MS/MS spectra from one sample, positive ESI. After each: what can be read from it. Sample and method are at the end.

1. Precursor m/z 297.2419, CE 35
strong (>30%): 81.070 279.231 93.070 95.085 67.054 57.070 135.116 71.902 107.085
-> Ion formula C18H33O3+; adduct and structure open. RT = 1.8 min.
Peak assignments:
- m/z 279.231 C18H31O2+ (loss of H2O)
- m/z 135.116 C10H15+
- m/z 107.085 C8H11+
- m/z 95.085 C7H11+
- m/z 93.070 C7H9+
- m/z 81.070 C6H9+
- m/z 67.054 C5H7+
- m/z 57.070 C4H9+

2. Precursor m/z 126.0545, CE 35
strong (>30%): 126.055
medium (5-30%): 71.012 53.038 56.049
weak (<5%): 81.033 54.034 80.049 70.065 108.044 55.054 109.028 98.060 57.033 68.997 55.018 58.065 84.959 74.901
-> Likely formula C6H7NO2 ([M+H]+, ion C6H8NO2+). RT = 2.1 min.
Peak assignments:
- m/z 126.055 precursor
- m/z 109.028 C6H5O2+ (loss of NH3)
- m/z 108.044 C6H6NO+ (loss of H2O)
- m/z 98.060 C5H8NO+ (loss of CO)
- m/z 81.033 C5H5O+ (loss of CH3NO)
- m/z 80.049 C5H6N+ (loss of CH2O2)
- m/z 71.012 C3H3O2+ (loss of C3H5N)
- m/z 70.065 C4H8N+ (loss of C2O2)
- m/z 68.997 C3HO2+ (loss of C3H7N)
- m/z 57.033 C3H5O+ (loss of C3H3NO)
- m/z 56.049 C3H6N+ (loss of C3H2O2)
- m/z 55.054 C4H7+ (loss of C2HNO2)
- m/z 55.018 C3H3O+ (loss of C3H5NO)
- m/z 54.034 C3H4N+ (loss of C3H4O2)
- m/z 53.038 C4H5+ (loss of C2H3NO2)
Structure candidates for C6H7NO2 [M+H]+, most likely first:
- 2-methyl-4H-1,4-oxazepin-5-one, CC1=CNC(=O)C=CO1 0.06
- Cc1occc(=O)c1N (in silico) 0.04
- Cc1c(N)occc1=O (in silico) 0.03
- none of these 0.87

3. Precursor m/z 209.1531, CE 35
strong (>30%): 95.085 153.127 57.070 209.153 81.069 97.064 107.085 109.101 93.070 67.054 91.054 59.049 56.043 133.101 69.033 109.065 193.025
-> Likely formula C13H20O2 ([M+H]+, ion C13H21O2+). RT = 1.8 min.
Peak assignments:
- m/z 209.153 precursor
- m/z 153.127 C10H17O+ (loss of C3H4O)
- m/z 133.101 C10H13+ (loss of C3H8O2)
- m/z 109.101 C8H13+
- m/z 109.065 C7H9O+
- m/z 107.085 C8H11+
- m/z 97.064 C6H9O+
- m/z 95.085 C7H11+
- m/z 93.070 C7H9+
- m/z 91.054 C7H7+
- m/z 81.069 C6H9+
- m/z 69.033 C4H5O+
- m/z 67.054 C5H7+
- m/z 59.049 C3H7O+
- m/z 57.070 C4H9+
Structure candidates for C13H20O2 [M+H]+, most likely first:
- CC(=O)C=CC12OC1(C)CCCC2(C)C 0.21
- none of these 0.79

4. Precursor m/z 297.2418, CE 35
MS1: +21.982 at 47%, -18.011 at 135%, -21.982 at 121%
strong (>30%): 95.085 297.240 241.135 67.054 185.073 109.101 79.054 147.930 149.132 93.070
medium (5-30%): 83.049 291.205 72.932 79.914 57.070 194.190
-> Ion formula C18H33O3+; adduct and structure open. RT = 1.8 min.
Peak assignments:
- m/z 297.240 precursor
- m/z 149.132 C11H17+
- m/z 109.101 C8H13+
- m/z 95.085 C7H11+
- m/z 93.070 C7H9+
- m/z 83.049 C5H7O+
- m/z 79.054 C6H7+
- m/z 67.054 C5H7+
- m/z 57.070 C4H9+

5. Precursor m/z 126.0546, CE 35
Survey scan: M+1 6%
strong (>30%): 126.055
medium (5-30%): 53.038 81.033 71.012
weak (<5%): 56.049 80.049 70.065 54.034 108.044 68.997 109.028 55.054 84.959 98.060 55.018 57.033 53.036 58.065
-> Likely formula C6H7NO2 ([M+H]+, ion C6H8NO2+). RT = 2.1 min.
Peak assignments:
- m/z 126.055 precursor
- m/z 109.028 C6H5O2+ (loss of NH3)
- m/z 108.044 C6H6NO+ (loss of H2O)
- m/z 98.060 C5H8NO+ (loss of CO)
- m/z 81.033 C5H5O+ (loss of CH3NO)
- m/z 80.049 C5H6N+ (loss of CH2O2)
- m/z 71.012 C3H3O2+ (loss of C3H5N)
- m/z 70.065 C4H8N+ (loss of C2O2)
- m/z 68.997 C3HO2+ (loss of C3H7N)
- m/z 57.033 C3H5O+ (loss of C3H3NO)
- m/z 56.049 C3H6N+ (loss of C3H2O2)
- m/z 55.054 C4H7+ (loss of C2HNO2)
- m/z 55.018 C3H3O+ (loss of C3H5NO)
- m/z 54.034 C3H4N+ (loss of C3H4O2)
- m/z 53.038 C4H5+ (loss of C2H3NO2)
Structure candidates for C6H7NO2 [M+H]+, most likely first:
- 2-methyl-4H-1,4-oxazepin-5-one, CC1=CNC(=O)C=CO1 0.06
- Cc1occc(=O)c1N (in silico) 0.04
- Cc1c(N)occc1=O (in silico) 0.03
- none of these 0.87

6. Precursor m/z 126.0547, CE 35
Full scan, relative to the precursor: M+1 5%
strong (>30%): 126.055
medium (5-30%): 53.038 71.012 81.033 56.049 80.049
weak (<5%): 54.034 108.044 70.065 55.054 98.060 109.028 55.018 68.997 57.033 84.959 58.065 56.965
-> Likely formula C6H7NO2 ([M+H]+, ion C6H8NO2+). RT = 1.7 min.
Peak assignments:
- m/z 126.055 precursor
- m/z 109.028 C6H5O2+ (loss of NH3)
- m/z 108.044 C6H6NO+ (loss of H2O)
- m/z 98.060 C5H8NO+ (loss of CO)
- m/z 81.033 C5H5O+ (loss of CH3NO)
- m/z 80.049 C5H6N+ (loss of CH2O2)
- m/z 71.012 C3H3O2+ (loss of C3H5N)
- m/z 70.065 C4H8N+ (loss of C2O2)
- m/z 68.997 C3HO2+ (loss of C3H7N)
- m/z 57.033 C3H5O+ (loss of C3H3NO)
- m/z 56.049 C3H6N+ (loss of C3H2O2)
- m/z 55.054 C4H7+ (loss of C2HNO2)
- m/z 55.018 C3H3O+ (loss of C3H5NO)
- m/z 54.034 C3H4N+ (loss of C3H4O2)
- m/z 53.038 C4H5+ (loss of C2H3NO2)
Structure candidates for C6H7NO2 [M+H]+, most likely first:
- 2-methyl-4H-1,4-oxazepin-5-one, CC1=CNC(=O)C=CO1 0.06
- Cc1occc(=O)c1N (in silico) 0.04
- Cc1c(N)occc1=O (in silico) 0.03
- none of these 0.87

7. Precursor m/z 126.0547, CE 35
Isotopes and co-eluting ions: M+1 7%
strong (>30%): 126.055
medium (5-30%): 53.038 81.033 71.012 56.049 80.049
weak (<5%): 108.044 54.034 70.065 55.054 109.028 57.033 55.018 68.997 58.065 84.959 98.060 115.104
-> Ion formula C6H8NO2+; adduct and structure open. RT = 2.2 min.
Peak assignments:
- m/z 126.055 precursor
- m/z 109.028 C6H5O2+ (loss of NH3)
- m/z 108.044 C6H6NO+ (loss of H2O)
- m/z 98.060 C5H8NO+ (loss of CO)
- m/z 81.033 C5H5O+ (loss of CH3NO)
- m/z 80.049 C5H6N+ (loss of CH2O2)
- m/z 71.012 C3H3O2+ (loss of C3H5N)
- m/z 70.065 C4H8N+ (loss of C2O2)
- m/z 68.997 C3HO2+ (loss of C3H7N)
- m/z 57.033 C3H5O+ (loss of C3H3NO)
- m/z 56.049 C3H6N+ (loss of C3H2O2)
- m/z 55.054 C4H7+ (loss of C2HNO2)
- m/z 55.018 C3H3O+ (loss of C3H5NO)
- m/z 54.034 C3H4N+ (loss of C3H4O2)
- m/z 53.038 C4H5+ (loss of C2H3NO2)

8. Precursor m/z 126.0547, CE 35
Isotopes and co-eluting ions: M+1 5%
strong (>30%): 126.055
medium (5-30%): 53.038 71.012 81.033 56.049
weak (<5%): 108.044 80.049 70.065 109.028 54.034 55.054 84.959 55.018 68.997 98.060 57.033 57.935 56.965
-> Likely formula C6H7NO2 ([M+H]+, ion C6H8NO2+). RT = 2.0 min.
Peak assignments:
- m/z 126.055 precursor
- m/z 109.028 C6H5O2+ (loss of NH3)
- m/z 108.044 C6H6NO+ (loss of H2O)
- m/z 98.060 C5H8NO+ (loss of CO)
- m/z 81.033 C5H5O+ (loss of CH3NO)
- m/z 80.049 C5H6N+ (loss of CH2O2)
- m/z 71.012 C3H3O2+ (loss of C3H5N)
- m/z 70.065 C4H8N+ (loss of C2O2)
- m/z 68.997 C3HO2+ (loss of C3H7N)
- m/z 57.033 C3H5O+ (loss of C3H3NO)
- m/z 56.049 C3H6N+ (loss of C3H2O2)
- m/z 55.054 C4H7+ (loss of C2HNO2)
- m/z 55.018 C3H3O+ (loss of C3H5NO)
- m/z 54.034 C3H4N+ (loss of C3H4O2)
- m/z 53.038 C4H5+ (loss of C2H3NO2)
Structure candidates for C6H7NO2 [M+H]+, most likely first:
- 2-methyl-4H-1,4-oxazepin-5-one, CC1=CNC(=O)C=CO1 0.06
- Cc1occc(=O)c1N (in silico) 0.04
- Cc1c(N)occc1=O (in silico) 0.03
- none of these 0.87

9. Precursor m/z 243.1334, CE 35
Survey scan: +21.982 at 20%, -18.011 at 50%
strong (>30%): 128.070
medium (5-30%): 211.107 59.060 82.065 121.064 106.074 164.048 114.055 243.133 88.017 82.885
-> Likely formula C11H18N2O4 ([M+H]+, ion C11H19N2O4+). RT = 2.2 min.
Peak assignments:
- m/z 243.133 precursor
- m/z 211.107 C10H15N2O3+ (loss of CH4O)
- m/z 128.070 C6H10NO2+
- m/z 121.064 C8H9O+
- m/z 114.055 C5H8NO2+
- m/z 82.065 C5H8N+
- m/z 59.060 C2H7N2+
Structure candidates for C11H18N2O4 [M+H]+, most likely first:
- COC(=O)N1CCCC1C(=O)N1CCOCC1 0.43
- none of these 0.57

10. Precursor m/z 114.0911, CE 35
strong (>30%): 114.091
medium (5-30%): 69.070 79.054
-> Ion formula C6H12NO+; adduct and structure open. Possibly formed in the source. RT = 2.2 min.
Peak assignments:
- m/z 114.091 precursor
- m/z 79.054 C6H7+ (loss of H2O + NH3)
- m/z 69.070 C5H9+ (loss of CH3NO)

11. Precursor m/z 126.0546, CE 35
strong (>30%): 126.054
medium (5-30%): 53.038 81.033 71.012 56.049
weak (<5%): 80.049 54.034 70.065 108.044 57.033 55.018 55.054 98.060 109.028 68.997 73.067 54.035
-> Likely formula C6H7NO2 ([M+H]+, ion C6H8NO2+). RT = 1.8 min.
Peak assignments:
- m/z 126.054 precursor
- m/z 109.028 C6H5O2+ (loss of NH3)
- m/z 108.044 C6H6NO+ (loss of H2O)
- m/z 98.060 C5H8NO+ (loss of CO)
- m/z 81.033 C5H5O+ (loss of CH3NO)
- m/z 80.049 C5H6N+ (loss of CH2O2)
- m/z 71.012 C3H3O2+ (loss of C3H5N)
- m/z 70.065 C4H8N+ (loss of C2O2)
- m/z 68.997 C3HO2+ (loss of C3H7N)
- m/z 57.033 C3H5O+ (loss of C3H3NO)
- m/z 56.049 C3H6N+ (loss of C3H2O2)
- m/z 55.054 C4H7+ (loss of C2HNO2)
- m/z 55.018 C3H3O+ (loss of C3H5NO)
- m/z 54.034 C3H4N+ (loss of C3H4O2)
- m/z 53.038 C4H5+ (loss of C2H3NO2)
Structure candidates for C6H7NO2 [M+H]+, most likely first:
- 2-methyl-4H-1,4-oxazepin-5-one, CC1=CNC(=O)C=CO1 0.06
- Cc1occc(=O)c1N (in silico) 0.04
- Cc1c(N)occc1=O (in silico) 0.03
- none of these 0.87

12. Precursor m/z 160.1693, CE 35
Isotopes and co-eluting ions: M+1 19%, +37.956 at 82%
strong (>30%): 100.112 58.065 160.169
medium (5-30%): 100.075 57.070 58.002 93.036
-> Likely formula C9H21NO ([M+H]+, ion C9H22NO+). RT = 2.2 min.
Peak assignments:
- m/z 160.169 precursor
- m/z 100.112 C6H14N+ (loss of C3H8O)
- m/z 58.065 C3H8N+
- m/z 57.070 C4H9+
Structure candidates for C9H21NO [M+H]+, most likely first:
- 4-[butyl(methyl)amino]butan-2-ol, CCCCN(C)CCC(C)O (in silico) 0.15
- none of these 0.85

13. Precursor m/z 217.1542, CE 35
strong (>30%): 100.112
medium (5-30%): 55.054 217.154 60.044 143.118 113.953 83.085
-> Ion formula C10H21N2O3+; adduct and structure open. RT = 2.3 min.
Peak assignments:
- m/z 217.154 precursor
- m/z 143.118 C7H15N2O+ (loss of C3H6O2)
- m/z 100.112 C6H14N+
- m/z 83.085 C6H11+
- m/z 60.044 C2H6NO+
- m/z 55.054 C4H7+

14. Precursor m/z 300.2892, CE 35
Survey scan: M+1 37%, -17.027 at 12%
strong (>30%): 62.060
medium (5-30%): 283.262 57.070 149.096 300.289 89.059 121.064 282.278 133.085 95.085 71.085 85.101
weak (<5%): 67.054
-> [M+H]+, C18H37NO2, CCCCCCCCCCCCCCCC(=O)NCCO, Palmitoylethanolamide [level 2] In shorthand, NAE 16:0. The spectrum does not place double bonds or branches. RT = 1.8 min.
Peak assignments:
- m/z 300.289 precursor
- m/z 283.262 C18H35O2+ (loss of NH3)
- m/z 282.278 C18H36NO+ (loss of H2O)
- m/z 95.085 C7H11+
- m/z 85.101 C6H13+
- m/z 71.085 C5H11+
- m/z 67.054 C5H7+
- m/z 62.060 C2H8NO+
- m/z 57.070 C4H9+

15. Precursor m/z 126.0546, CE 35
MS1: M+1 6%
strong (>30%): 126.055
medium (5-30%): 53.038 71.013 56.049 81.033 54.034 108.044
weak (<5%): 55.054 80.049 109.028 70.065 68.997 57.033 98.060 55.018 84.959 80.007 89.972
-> Likely formula C6H7NO2 ([M+H]+, ion C6H8NO2+). RT = 1.7 min.
Peak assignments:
- m/z 126.055 precursor
- m/z 109.028 C6H5O2+ (loss of NH3)
- m/z 108.044 C6H6NO+ (loss of H2O)
- m/z 98.060 C5H8NO+ (loss of CO)
- m/z 81.033 C5H5O+ (loss of CH3NO)
- m/z 80.049 C5H6N+ (loss of CH2O2)
- m/z 71.013 C3H3O2+ (loss of C3H5N)
- m/z 70.065 C4H8N+ (loss of C2O2)
- m/z 68.997 C3HO2+ (loss of C3H7N)
- m/z 57.033 C3H5O+ (loss of C3H3NO)
- m/z 56.049 C3H6N+ (loss of C3H2O2)
- m/z 55.054 C4H7+ (loss of C2HNO2)
- m/z 55.018 C3H3O+ (loss of C3H5NO)
- m/z 54.034 C3H4N+ (loss of C3H4O2)
- m/z 53.038 C4H5+ (loss of C2H3NO2)
Structure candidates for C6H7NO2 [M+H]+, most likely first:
- 2-methyl-4H-1,4-oxazepin-5-one, CC1=CNC(=O)C=CO1 0.06
- Cc1occc(=O)c1N (in silico) 0.04
- Cc1c(N)occc1=O (in silico) 0.03
- none of these 0.87

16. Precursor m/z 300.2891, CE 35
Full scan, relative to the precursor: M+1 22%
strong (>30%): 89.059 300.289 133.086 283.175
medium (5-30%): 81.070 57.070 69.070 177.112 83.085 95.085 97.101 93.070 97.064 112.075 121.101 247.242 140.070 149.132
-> Ion formula C18H38NO2+; adduct and structure open. RT = 2.1 min.
Peak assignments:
- m/z 300.289 precursor
- m/z 247.242 C18H31+ (loss of 2 H2O + NH3)
- m/z 149.132 C11H17+
- m/z 121.101 C9H13+
- m/z 112.075 C6H10NO+
- m/z 97.101 C7H13+
- m/z 97.064 C6H9O+
- m/z 95.085 C7H11+
- m/z 93.070 C7H9+
- m/z 83.085 C6H11+
- m/z 81.070 C6H9+
- m/z 69.070 C5H9+
- m/z 57.070 C4H9+

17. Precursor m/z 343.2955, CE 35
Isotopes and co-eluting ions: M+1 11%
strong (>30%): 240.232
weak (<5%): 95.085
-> Ion formula C19H39N2O3+; adduct and structure open. RT = 2.2 min.
Peak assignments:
- m/z 240.232 C15H30NO+
- m/z 95.085 C7H11+

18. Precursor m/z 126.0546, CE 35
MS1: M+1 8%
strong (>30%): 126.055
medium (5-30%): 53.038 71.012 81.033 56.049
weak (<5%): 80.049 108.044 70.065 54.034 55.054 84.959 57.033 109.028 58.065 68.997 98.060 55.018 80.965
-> Likely formula C6H7NO2 ([M+H]+, ion C6H8NO2+). RT = 2.2 min.
Peak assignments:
- m/z 126.055 precursor
- m/z 109.028 C6H5O2+ (loss of NH3)
- m/z 108.044 C6H6NO+ (loss of H2O)
- m/z 98.060 C5H8NO+ (loss of CO)
- m/z 81.033 C5H5O+ (loss of CH3NO)
- m/z 80.049 C5H6N+ (loss of CH2O2)
- m/z 71.012 C3H3O2+ (loss of C3H5N)
- m/z 70.065 C4H8N+ (loss of C2O2)
- m/z 68.997 C3HO2+ (loss of C3H7N)
- m/z 57.033 C3H5O+ (loss of C3H3NO)
- m/z 56.049 C3H6N+ (loss of C3H2O2)
- m/z 55.054 C4H7+ (loss of C2HNO2)
- m/z 55.018 C3H3O+ (loss of C3H5NO)
- m/z 54.034 C3H4N+ (loss of C3H4O2)
- m/z 53.038 C4H5+ (loss of C2H3NO2)
Structure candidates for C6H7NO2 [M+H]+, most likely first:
- 2-methyl-4H-1,4-oxazepin-5-one, CC1=CNC(=O)C=CO1 0.06
- Cc1occc(=O)c1N (in silico) 0.04
- Cc1c(N)occc1=O (in silico) 0.03
- none of these 0.87

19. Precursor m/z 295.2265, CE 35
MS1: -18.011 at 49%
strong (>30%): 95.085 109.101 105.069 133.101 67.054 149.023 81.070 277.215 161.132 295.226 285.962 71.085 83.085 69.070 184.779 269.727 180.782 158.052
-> Ion formula C18H31O3+; adduct and structure open. RT = 1.8 min.
Peak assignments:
- m/z 295.226 precursor
- m/z 277.215 C18H29O2+ (loss of H2O)
- m/z 161.132 C12H17+
- m/z 133.101 C10H13+
- m/z 109.101 C8H13+
- m/z 105.069 C8H9+
- m/z 95.085 C7H11+
- m/z 83.085 C6H11+
- m/z 81.070 C6H9+
- m/z 71.085 C5H11+
- m/z 69.070 C5H9+
- m/z 67.054 C5H7+

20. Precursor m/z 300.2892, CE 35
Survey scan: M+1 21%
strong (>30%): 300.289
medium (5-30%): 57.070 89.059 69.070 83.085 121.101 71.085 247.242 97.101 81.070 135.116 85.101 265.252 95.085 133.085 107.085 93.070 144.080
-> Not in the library, but it fragments like FA 18:1 amide offset by +18.0106 = +H2O. That gives C18H38NO2+. Treat the relationship as a lead only. RT = 2.0 min.
Peak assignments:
- m/z 300.289 precursor
- m/z 265.252 C18H33O+ (loss of H2O + NH3)
- m/z 247.242 C18H31+ (loss of 2 H2O + NH3)
- m/z 135.116 C10H15+
- m/z 121.101 C9H13+
- m/z 107.085 C8H11+
- m/z 97.101 C7H13+
- m/z 95.085 C7H11+
- m/z 93.070 C7H9+
- m/z 85.101 C6H13+
- m/z 83.085 C6H11+
- m/z 81.070 C6H9+
- m/z 71.085 C5H11+
- m/z 69.070 C5H9+
- m/z 57.070 C4H9+

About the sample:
Species: Homo sapiens
MS platform: Obitrap ID-X Tribrid
Study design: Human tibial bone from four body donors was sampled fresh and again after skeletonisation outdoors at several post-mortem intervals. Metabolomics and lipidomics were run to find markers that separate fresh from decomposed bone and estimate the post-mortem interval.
Clinical group: deceased body donor
Method: HILIC, positive ESI, metabolomics
Time: 219 days post-mortem
Decomposition stage: Skeletonised
Material: tibial bone
Study: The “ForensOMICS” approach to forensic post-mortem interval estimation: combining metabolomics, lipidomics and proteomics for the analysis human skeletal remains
